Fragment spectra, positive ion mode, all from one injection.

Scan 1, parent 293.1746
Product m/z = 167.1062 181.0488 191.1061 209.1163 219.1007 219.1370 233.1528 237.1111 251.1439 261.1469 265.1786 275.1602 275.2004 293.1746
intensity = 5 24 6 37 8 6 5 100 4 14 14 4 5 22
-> C17H25O4+; most likely C17H24O4 as [M+H]+. No structure assigned. Estimated probability 0.78. Retention 9.0 min.

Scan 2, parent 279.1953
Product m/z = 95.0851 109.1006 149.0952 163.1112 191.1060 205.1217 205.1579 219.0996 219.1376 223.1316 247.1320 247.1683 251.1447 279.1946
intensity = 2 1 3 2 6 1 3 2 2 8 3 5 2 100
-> Composition C17H27O3+; not identified further. Estimated probability 0.99. Retention 9.0 min.

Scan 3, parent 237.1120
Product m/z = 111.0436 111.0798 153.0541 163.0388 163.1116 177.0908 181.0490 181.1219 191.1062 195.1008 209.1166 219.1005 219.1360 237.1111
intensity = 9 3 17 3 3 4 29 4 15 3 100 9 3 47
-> Composition C13H17O4+; not identified further. Estimated probability 0.99. Retention 9.1 min.

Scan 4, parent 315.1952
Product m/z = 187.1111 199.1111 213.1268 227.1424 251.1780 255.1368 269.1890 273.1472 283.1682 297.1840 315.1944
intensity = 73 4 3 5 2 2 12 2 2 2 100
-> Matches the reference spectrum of 1,4a-dimethyl-9-oxo-7-propan-2-yl-3,4,10,10a-tetrahydro-2H-phenanthrene-1-carboxylic acid. Formula C20H26O3, ion [M+H]+, structure CC(C)c1ccc2c(c1)C(=O)CC1C(C)(C(=O)O)CCCC21C. Compound class: Lipids and lipid-like molecules > Prenol lipids. Retention 9.1 min.

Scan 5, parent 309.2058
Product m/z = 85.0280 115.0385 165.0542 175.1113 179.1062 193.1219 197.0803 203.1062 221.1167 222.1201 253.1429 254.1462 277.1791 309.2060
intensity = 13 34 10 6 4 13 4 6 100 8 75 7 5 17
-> C18H29O4+; most likely C18H28O4 as [M+H]+. No structure assigned. Estimated probability 0.94. Retention 9.3 min.

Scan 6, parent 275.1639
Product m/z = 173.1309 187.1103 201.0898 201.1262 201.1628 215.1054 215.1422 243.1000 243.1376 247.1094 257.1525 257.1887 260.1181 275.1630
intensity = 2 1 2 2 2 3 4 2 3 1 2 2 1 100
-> Composition C17H23O3+; not identified further. Estimated probability 0.99. Retention 9.3 min.

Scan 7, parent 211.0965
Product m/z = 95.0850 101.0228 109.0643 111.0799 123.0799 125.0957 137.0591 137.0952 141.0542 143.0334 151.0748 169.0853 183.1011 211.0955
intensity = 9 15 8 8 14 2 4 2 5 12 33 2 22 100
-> Composition C11H15O4+; not identified further. Estimated probability 1.00. Retention 9.4 min.

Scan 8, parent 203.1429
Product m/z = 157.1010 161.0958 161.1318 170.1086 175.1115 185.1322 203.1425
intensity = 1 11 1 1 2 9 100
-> Composition C14H19O+; not identified further. Estimated probability 1.00. Retention 9.4 min.

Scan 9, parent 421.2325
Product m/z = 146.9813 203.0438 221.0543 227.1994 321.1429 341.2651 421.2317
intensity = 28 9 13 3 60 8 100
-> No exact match. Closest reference: a known compound, CCCCOCCOP(=O)(OCCOCCCC)OCCOCCC(C)O ([M+Na]+ 437.2275), shifted by -15.9949 (-O). Formula C18H39O7P, [M+Na]+. The link is tentative. Retention 9.6 min.

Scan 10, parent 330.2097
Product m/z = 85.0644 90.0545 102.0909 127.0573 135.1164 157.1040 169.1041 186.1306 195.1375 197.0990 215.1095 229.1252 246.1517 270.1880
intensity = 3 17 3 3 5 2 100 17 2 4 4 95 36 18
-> C17H32NO3S+; most likely C17H31NO3S as [M+H]+. No structure assigned. Likely class: Carboxylic acids and derivatives. Estimated probability 0.92. Retention 9.6 min.

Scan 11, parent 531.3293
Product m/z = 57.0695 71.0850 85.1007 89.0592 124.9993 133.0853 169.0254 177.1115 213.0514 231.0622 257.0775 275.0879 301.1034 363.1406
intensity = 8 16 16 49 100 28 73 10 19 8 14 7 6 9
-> C24H52O10P+; most likely C24H51O10P as [M+H]+. No structure assigned. Likely class: Organic phosphoric acids and derivatives. Estimated probability 0.97. Retention 9.7 min.
Possible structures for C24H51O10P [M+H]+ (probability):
  CCCCCCCCCCCCOCCOCCOCCOCCOCCOCCOP(=O)(O)O (in silico) (0.21)
  something else (0.79)

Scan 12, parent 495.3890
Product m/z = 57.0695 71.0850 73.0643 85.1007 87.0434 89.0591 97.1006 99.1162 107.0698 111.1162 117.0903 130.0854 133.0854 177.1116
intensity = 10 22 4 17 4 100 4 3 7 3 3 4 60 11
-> Composition C26H55O8+; not identified further. Estimated probability 0.99. Retention 10.1 min.

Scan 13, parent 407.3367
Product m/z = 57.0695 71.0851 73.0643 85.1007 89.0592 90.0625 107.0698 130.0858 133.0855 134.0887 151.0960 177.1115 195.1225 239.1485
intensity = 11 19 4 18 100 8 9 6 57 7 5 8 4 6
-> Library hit: Laureth-5; C22H46O6; [M+H]+; CCCCCCCCCCCCOCCOCCOCCOCCOCCO. Chain, branch and double-bond positions are not determined. Class: Organooxygen compounds. Retention 10.2 min.

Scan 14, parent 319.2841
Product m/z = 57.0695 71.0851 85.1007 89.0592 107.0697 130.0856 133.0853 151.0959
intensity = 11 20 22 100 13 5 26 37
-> Neutral formula C18H38O4 ([M+H]+); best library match Triethylene Glycol Monododecyl Ether, SMILES CCCCCCCCCCCCOCCOCCOCCO. The spectrum does not place double bonds or branches. Retention 10.2 min.

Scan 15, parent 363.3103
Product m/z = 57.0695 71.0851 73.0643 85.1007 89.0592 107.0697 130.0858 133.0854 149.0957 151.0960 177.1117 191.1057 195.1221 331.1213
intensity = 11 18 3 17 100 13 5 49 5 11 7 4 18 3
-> [M+H]+ of C20H42O5. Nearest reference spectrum 3,6,9,12-Tetraoxatetracosan-1-ol, CCCCCCCCCCCCOCCOCCOCCOCCO; the fit is partial, so an isomer is as likely. Chain isomers are possible. Retention 10.2 min.

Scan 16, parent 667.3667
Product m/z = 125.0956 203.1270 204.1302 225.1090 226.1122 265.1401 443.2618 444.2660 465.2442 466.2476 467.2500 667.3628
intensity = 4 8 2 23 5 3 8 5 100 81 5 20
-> C33H56NaO12+; most likely C33H56O12 as [M+Na]+. No structure assigned. Likely class: Glycerolipids. Estimated probability 0.99. Retention 10.2 min.
Possible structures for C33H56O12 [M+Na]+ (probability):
  COC(=O)CCCCCCCC(=O)OCC(COC(=O)CCCCCCCC(=O)OC)OC(=O)CCCCCCCC(=O)OC (in silico) (0.20)
  something else (0.80)

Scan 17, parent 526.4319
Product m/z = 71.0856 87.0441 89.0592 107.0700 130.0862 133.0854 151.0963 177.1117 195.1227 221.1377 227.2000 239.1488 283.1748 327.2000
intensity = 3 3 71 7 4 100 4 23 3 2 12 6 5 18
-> C27H60NO8+; most likely C27H56O8 as [M+NH4]+. No structure assigned. Estimated probability 0.98. Retention 10.4 min.
Possible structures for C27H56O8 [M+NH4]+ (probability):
  CCCCCCCCCCCCCOCCOCCOCCOCCOCCOCCOCCO (0.19)
  CCCCCCCCCCCC(C)OCCOCCOCCOCCOCCOCCOCCO (in silico) (0.10)
  something else (0.71)

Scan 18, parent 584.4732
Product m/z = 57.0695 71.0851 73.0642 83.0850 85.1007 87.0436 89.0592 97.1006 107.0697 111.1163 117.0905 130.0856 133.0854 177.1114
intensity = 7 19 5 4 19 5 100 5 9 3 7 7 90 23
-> Composition C30H66NO9+; not identified further. Estimated probability 1.00. Retention 10.7 min.

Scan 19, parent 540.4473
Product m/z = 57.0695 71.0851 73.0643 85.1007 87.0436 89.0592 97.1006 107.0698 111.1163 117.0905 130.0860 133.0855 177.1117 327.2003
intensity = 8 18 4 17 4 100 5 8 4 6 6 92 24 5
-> C28H62NO8+; most likely C28H58O8 as [M+NH4]+. No structure assigned. Likely class: Organooxygen compounds. Estimated probability 0.99. Retention 10.7 min.
Possible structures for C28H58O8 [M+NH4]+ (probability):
  CCCCCCCCCCCCCCOCCOCCOCCOCCOCCOCCOCCO (0.53)
  something else (0.47)

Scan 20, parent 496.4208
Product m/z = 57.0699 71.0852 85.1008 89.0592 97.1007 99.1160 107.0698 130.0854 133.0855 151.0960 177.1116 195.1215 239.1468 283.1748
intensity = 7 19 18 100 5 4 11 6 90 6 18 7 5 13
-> C26H58NO7+; most likely C26H54O7 as [M+NH4]+. No structure assigned. Estimated probability 0.96. Retention 10.7 min.
Possible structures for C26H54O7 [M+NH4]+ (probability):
  3,6,9,12,15,18-Hexaoxadotriacontan-1-ol, CCCCCCCCCCCCCCOCCOCCOCCOCCOCCOCCO (0.56)
  something else (0.44)

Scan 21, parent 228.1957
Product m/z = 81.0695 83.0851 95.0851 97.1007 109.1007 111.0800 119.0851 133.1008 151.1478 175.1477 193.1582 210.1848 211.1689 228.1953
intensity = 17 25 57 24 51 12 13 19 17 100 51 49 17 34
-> Composition C13H26NO2+; not identified further. Likely class: Fatty Acyls. Estimated probability 1.00. Retention 10.8 min.

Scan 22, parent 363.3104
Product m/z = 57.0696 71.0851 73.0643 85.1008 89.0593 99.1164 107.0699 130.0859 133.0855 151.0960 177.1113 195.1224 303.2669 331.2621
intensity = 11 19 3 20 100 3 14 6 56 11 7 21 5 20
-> Formula C20H42O5, ion [M+H]+. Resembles 3,6,9,12-Tetraoxatetracosan-1-ol (CCCCCCCCCCCCOCCOCCOCCOCCO) but not peak for peak; possibly an isomer. Chain isomers are possible. Retention 10.8 min.

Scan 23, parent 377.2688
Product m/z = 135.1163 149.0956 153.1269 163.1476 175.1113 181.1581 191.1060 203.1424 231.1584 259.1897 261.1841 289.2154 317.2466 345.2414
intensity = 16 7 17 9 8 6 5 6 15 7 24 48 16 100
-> Composition C23H37O4+; not identified further. Estimated probability 0.99. Retention 10.9 min.

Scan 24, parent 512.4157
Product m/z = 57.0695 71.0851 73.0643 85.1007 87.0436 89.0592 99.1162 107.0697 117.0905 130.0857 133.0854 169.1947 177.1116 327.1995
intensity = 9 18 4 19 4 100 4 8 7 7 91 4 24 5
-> Composition C26H58NO8+; not identified further. Likely class: Organooxygen compounds. Estimated probability 0.99. Retention 11.0 min.

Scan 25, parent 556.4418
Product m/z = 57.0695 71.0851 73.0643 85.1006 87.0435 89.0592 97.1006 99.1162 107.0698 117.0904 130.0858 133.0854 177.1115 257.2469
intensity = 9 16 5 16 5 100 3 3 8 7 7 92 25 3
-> Composition C28H62NO9+; not identified further. Likely class: Organooxygen compounds. Estimated probability 1.00. Retention 11.0 min.

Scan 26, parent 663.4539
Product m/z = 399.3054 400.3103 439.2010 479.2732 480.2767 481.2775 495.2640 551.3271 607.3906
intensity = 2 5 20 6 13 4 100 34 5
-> [M+H]+ of Tris(2,4-di-tert-butylphenyl)phosphate (C42H63O4P); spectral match. CC(C)(C)c1ccc(OP(=O)(Oc2ccc(C(C)(C)C)cc2C(C)(C)C)Oc2ccc(C(C)(C)C)cc2C(C)(C)C)c(C(C)(C)C)c1. Class: Organic acids and derivatives / Organic phosphoric acids and derivatives. Retention 11.1 min.

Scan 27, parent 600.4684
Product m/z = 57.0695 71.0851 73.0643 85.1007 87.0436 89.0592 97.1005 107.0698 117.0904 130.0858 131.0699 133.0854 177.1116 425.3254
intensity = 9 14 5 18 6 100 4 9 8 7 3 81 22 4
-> Composition C30H66NO10+; not identified further. Likely class: Organooxygen compounds. Estimated probability 1.00. Retention 11.1 min.

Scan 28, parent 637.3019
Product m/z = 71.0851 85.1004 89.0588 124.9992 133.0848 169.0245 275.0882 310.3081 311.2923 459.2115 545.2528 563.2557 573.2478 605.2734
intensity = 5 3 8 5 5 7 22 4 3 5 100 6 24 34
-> C37H41N4O6+; most likely C37H40N4O6 as [M+H]+. No structure assigned. Likely class: Tetrapyrroles and derivatives. Estimated probability 0.95. Retention 11.2 min.
Possible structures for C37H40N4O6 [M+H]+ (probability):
  C=Cc1c(C)c2cc3nc(c(CC(=O)OC)c4nc(cc5[nH]c(cc1[nH]2)c(C)c5CC)C(C)=C4C(=O)OC)C(=CCC(=O)OC)C3C (0.30)
  C=Cc1c2[nH]c(c1C)C=C1NC(=C3c4[nH]c(c(C)c4C(=O)C3C(=O)OC)C=c3[nH]c(c(C=O)c3CC)=C2)C(CCC(=O)OCC)C1C (0.04)
  C=Cc1cc2cc3[nH]c(cc4nc(cc5nc(cc1[nH]2)C(C)=C5CCC(=O)OC)C(CCC(=O)OC)=C4C)c(C)c3CCC(=O)OC (0.03)
  C=Cc1c(C)c2cc3nc(c(CCC(=O)OC)c4nc(cc5[nH]c(cc1[nH]2)c(C)c5CC)C(C)=C4C(=O)OC)C(CCC(=O)O)=C3C (0.03)
  something else (0.60)

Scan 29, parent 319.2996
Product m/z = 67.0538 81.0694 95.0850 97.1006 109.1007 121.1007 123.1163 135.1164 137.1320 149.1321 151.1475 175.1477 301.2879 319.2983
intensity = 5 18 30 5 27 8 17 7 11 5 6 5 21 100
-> Composition C22H39O+; not identified further. Likely class: Fatty Acyls. Estimated probability 1.00. Retention 11.4 min.

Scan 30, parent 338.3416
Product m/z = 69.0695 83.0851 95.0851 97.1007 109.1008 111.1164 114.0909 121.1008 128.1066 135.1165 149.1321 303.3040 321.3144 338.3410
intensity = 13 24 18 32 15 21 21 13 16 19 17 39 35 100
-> Lipid FA 22:1 amide (C22H43NO, [M+H]+), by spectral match. Compound class: fatty acid amide. Retention 11.5 min.

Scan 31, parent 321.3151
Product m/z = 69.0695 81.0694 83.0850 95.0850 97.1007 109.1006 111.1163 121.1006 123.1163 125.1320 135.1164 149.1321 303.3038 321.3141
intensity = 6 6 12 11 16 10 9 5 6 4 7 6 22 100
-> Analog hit: FA 18:1 | [M+H-H2O]+ | delta +56.0626 | +C4H8. That gives C22H41O+. Suggests C4H8 more (longer chain). Possibly an in-source product of scan 30. Retention 11.5 min.

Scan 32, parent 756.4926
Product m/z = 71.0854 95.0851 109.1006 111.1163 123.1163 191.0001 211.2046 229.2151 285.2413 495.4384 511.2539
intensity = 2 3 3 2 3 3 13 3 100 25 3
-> [M+NH4]+ of SQDG 14:0_14:0, C37H70O12S (rule-based lipid annotation). The spectrum gives chain length, not branching or attachment site. Retention 12.1 min.

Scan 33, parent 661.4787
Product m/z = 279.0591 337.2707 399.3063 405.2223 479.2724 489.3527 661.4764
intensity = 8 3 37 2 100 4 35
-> No annotation. Retention 12.5 min.

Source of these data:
Source given for the study: environmental samples
MS platform: LTQ Orbitrap Elite
Material: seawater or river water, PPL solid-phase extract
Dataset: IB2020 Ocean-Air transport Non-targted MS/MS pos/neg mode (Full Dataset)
